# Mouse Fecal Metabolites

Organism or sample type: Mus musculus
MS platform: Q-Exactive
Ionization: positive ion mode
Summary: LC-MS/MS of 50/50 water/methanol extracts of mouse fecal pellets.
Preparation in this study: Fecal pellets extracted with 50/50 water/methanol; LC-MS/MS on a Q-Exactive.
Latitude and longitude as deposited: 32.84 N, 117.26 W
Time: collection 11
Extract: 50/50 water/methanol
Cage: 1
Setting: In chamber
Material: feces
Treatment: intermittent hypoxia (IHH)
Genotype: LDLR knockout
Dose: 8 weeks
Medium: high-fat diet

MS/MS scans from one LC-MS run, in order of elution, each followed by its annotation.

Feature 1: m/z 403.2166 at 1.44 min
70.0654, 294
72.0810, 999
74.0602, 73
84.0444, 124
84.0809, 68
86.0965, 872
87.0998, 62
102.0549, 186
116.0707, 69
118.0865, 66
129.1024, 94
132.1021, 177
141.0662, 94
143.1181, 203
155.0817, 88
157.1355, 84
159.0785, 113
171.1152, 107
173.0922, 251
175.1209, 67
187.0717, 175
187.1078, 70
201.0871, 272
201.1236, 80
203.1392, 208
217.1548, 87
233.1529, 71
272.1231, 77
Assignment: C17H31N4O7+; most likely C17H30N4O7 as [M+H]+. No structure assigned. Estimated probability 0.96.
Peak assignments: 70.0654: C4H8N+; 72.0810: C4H10N+; 74.0602: C3H8NO+; 84.0444: C4H6NO+; 84.0809: C5H10N+; 86.0965: C5H12N+; 102.0549: C4H8NO2+; 116.0707: C5H10NO2+; 118.0865: C5H12NO2+; 129.1024: C6H13N2O+; 132.1021: C6H14NO2+; 141.0662: C6H9N2O2+; 143.1181: C7H15N2O+; 155.0817: C7H11N2O2+; 159.0785: C9H9N3+•; 173.0922: C7H13N2O3+; 187.0717: C7H11N2O4+; 187.1078: C8H15N2O3+; 201.0871: C8H13N2O4+; 201.1236: C9H17N2O3+; 203.1392: C9H19N2O3+; 217.1548: C10H21N2O3+; 233.1529: C15H21O2+; 272.1231: C11H18N3O5+

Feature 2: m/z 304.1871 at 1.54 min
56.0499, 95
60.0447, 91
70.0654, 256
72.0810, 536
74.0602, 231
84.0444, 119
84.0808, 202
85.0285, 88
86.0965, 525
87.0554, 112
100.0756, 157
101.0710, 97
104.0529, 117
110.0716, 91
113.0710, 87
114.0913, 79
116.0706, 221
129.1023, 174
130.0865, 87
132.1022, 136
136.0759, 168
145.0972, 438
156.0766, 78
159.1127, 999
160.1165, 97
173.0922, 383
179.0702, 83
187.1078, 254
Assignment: C13H26N3O5+; most likely C13H25N3O5 as [M+H]+. No structure assigned. Estimated probability 0.94.
Peak assignments: 56.0499: C3H6N+; 60.0447: C2H6NO+; 70.0654: C4H8N+; 72.0810: C4H10N+; 74.0602: C3H8NO+; 84.0444: C4H6NO+; 84.0808: C5H10N+; 85.0285: C4H5O2+; 86.0965: C5H12N+; 87.0554: C3H7N2O+; 100.0756: C5H10NO+; 101.0710: C4H9N2O+; 110.0716: C5H8N3+; 113.0710: C5H9N2O+; 114.0913: C6H12NO+; 116.0706: C5H10NO2+; 129.1023: C6H13N2O+; 130.0865: C6H12NO2+; 132.1022: C6H14NO2+; 136.0759: C8H10NO+; 145.0972: C6H13N2O2+; 156.0766: C6H10N3O2+; 159.1127: C7H15N2O2+; 173.0922: C7H13N2O3+; 179.0702: C10H11O3+; 187.1078: C8H15N2O3+
Chance of each structure for C13H25N3O5 [M+H]+: Thr-Ala-Ile, CCC(C)C(NC(=O)C(C)NC(=O)C(N)C(C)O)C(=O)O, p=15%; Ser-Val-Val, CC(C)C(NC(=O)C(NC(=O)C(N)CO)C(C)C)C(=O)O, p=5%; Thr-Ala-Leu, CC(C)CC(NC(=O)C(C)NC(=O)C(N)C(C)O)C(=O)O, p=3%; other, p=77%

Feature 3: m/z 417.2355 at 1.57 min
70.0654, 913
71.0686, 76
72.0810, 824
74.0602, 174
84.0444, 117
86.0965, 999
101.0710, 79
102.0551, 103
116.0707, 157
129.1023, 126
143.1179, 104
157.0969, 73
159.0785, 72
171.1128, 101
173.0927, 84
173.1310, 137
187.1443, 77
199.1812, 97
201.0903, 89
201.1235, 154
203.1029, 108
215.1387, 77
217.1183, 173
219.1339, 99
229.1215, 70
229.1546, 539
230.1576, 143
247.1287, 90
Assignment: C18H33N4O7+; most likely C18H32N4O7 as [M+H]+. No structure assigned. Estimated probability 0.97.
Peak assignments: 70.0654: C4H8N+; 72.0810: C4H10N+; 74.0602: C3H8NO+; 84.0444: C4H6NO+; 86.0965: C5H12N+; 101.0710: C4H9N2O+; 102.0551: C4H8NO2+; 116.0707: C5H10NO2+; 129.1023: C6H13N2O+; 143.1179: C7H15N2O+; 157.0969: C7H13N2O2+; 171.1128: C8H15N2O2+; 173.0927: C7H13N2O3+; 187.1443: C9H19N2O2+; 199.1812: C11H23N2O+; 201.0903: C13H13O2+; 201.1235: C9H17N2O3+; 203.1029: C8H15N2O4+; 215.1387: C10H19N2O3+; 217.1183: C9H17N2O4+; 219.1339: C9H19N2O4+; 229.1215: C15H17O2+; 229.1546: C11H21N2O3+; 247.1287: C10H19N2O5+

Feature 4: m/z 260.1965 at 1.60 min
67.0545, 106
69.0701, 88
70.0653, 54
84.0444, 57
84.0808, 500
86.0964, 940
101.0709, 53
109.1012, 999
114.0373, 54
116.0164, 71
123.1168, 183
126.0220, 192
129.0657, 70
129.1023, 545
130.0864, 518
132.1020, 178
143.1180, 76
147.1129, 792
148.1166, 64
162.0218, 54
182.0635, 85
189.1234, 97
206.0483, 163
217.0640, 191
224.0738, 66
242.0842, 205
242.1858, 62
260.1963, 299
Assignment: C12H26N3O3+; most likely C12H25N3O3 as [M+H]+. No structure assigned. Estimated probability 0.97.
Peak assignments: 67.0545: C5H7+; 69.0701: C5H9+; 70.0653: C4H8N+; 84.0444: C4H6NO+; 84.0808: C5H10N+; 86.0964: C5H12N+; 101.0709: C4H9N2O+; 109.1012: C8H13+; 123.1168: C9H15+; 129.0657: C5H9N2O2+; 129.1023: C6H13N2O+; 130.0864: C6H12NO2+; 132.1020: C6H14NO2+; 143.1180: C7H15N2O+; 147.1129: C6H15N2O2+; 189.1234: C8H17N2O3+; 242.1858: C12H24N3O2+; 260.1963: precursor

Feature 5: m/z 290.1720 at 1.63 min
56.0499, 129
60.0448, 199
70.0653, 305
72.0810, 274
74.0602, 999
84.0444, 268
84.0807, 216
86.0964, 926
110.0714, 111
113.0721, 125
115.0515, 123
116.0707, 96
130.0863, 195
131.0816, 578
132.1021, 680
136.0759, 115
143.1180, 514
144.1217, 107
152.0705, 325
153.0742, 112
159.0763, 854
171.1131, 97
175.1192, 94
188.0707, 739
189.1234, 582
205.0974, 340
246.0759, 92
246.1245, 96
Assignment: C12H24N3O5+; most likely C12H23N3O5 as [M+H]+. No structure assigned. Estimated probability 0.97.
Peak assignments: 56.0499: C3H6N+; 60.0448: C2H6NO+; 70.0653: C4H8N+; 72.0810: C4H10N+; 74.0602: C3H8NO+; 84.0444: C4H6NO+; 84.0807: C5H10N+; 86.0964: C5H12N+; 110.0714: C5H8N3+; 116.0707: C5H10NO2+; 130.0863: C6H12NO2+; 131.0816: C5H11N2O2+; 132.1021: C6H14NO2+; 136.0759: C8H10NO+; 143.1180: C7H15N2O+; 152.0705: C8H10NO2+; 159.0763: C6H11N2O3+; 171.1131: C8H15N2O2+; 189.1234: C8H17N2O3+; 205.0974: C11H13N2O2+
Chance of each structure for C12H23N3O5 [M+H]+: Thr-Gly-Leu, CC(C)CC(NC(=O)CNC(=O)C(N)C(C)O)C(=O)O, p=29%; Thr-Gly-Ile, CCC(C)C(NC(=O)CNC(=O)C(N)C(C)O)C(=O)O, p=13%; other, p=58%

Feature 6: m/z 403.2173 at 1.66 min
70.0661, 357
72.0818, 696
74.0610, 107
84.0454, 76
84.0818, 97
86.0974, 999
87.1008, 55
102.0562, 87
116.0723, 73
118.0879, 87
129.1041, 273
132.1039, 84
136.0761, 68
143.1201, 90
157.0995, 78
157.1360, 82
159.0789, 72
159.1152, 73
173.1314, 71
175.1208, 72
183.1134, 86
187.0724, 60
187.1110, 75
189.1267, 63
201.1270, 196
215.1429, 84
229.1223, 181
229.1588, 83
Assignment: C17H31N4O7+; most likely C17H30N4O7 as [M+H]+. No structure assigned. Estimated probability 0.92.
Peak assignments: 70.0661: C4H8N+; 72.0818: C4H10N+; 74.0610: C3H8NO+; 84.0454: C4H6NO+; 84.0818: C5H10N+; 86.0974: C5H12N+; 136.0761: C8H10NO+; 173.1314: C13H17+; 183.1134: C9H15N2O2+; 187.0724: C7H11N2O4+; 187.1110: C13H15O+; 189.1267: C13H17O+; 201.1270: C14H17O+; 215.1429: C15H19O+; 229.1223: C15H17O2+

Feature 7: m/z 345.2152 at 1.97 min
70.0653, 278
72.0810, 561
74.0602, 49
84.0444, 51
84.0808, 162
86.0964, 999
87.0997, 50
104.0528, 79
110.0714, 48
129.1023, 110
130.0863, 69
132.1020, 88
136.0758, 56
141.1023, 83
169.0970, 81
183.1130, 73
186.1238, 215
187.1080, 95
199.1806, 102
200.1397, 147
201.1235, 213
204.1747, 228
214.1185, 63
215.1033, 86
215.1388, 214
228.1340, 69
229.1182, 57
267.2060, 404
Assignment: C15H29N4O5+; most likely C15H28N4O5 as [M+H]+. No structure assigned. Estimated probability 0.92.
Peak assignments: 70.0653: C4H8N+; 72.0810: C4H10N+; 74.0602: C3H8NO+; 84.0444: C4H6NO+; 84.0808: C5H10N+; 86.0964: C5H12N+; 110.0714: C5H8N3+; 129.1023: C6H13N2O+; 130.0863: C6H12NO2+; 132.1020: C6H14NO2+; 136.0758: C8H10NO+; 141.1023: C7H13N2O+; 169.0970: C8H13N2O2+; 183.1130: C9H15N2O2+; 186.1238: C8H16N3O2+; 187.1080: C8H15N2O3+; 199.1806: C11H23N2O+; 200.1397: C9H18N3O2+; 201.1235: C9H17N2O3+; 204.1747: C14H22N+; 214.1185: C9H16N3O3+; 215.1033: C9H15N2O4+; 215.1388: C10H19N2O3+; 228.1340: C10H18N3O3+; 229.1182: C10H17N2O4+

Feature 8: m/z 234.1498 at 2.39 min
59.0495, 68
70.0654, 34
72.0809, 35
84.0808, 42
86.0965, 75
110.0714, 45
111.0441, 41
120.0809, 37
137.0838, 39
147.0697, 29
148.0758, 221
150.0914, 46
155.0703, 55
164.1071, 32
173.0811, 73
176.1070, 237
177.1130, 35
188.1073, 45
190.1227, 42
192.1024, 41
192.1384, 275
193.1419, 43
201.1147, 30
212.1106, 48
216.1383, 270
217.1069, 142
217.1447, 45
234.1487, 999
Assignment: Composition C14H20NO2+; not identified further. Estimated probability 0.99.
Peak assignments: 59.0495: C3H7O+; 70.0654: C4H8N+; 72.0809: C4H10N+; 84.0808: C5H10N+; 86.0965: C5H12N+; 111.0441: C6H7O2+; 120.0809: C8H10N+; 137.0838: C8H11NO+•; 148.0758: C9H10NO+; 150.0914: C9H12NO+; 164.1071: C10H14NO+; 176.1070: C11H14NO+; 188.1073: C12H14NO+; 190.1227: C12H16NO+; 192.1024: C11H14NO2+; 192.1384: C12H18NO+; 201.1147: C13H15NO+•; 216.1383: C14H18NO+; 217.1447: C14H19NO+•; 234.1487: precursor
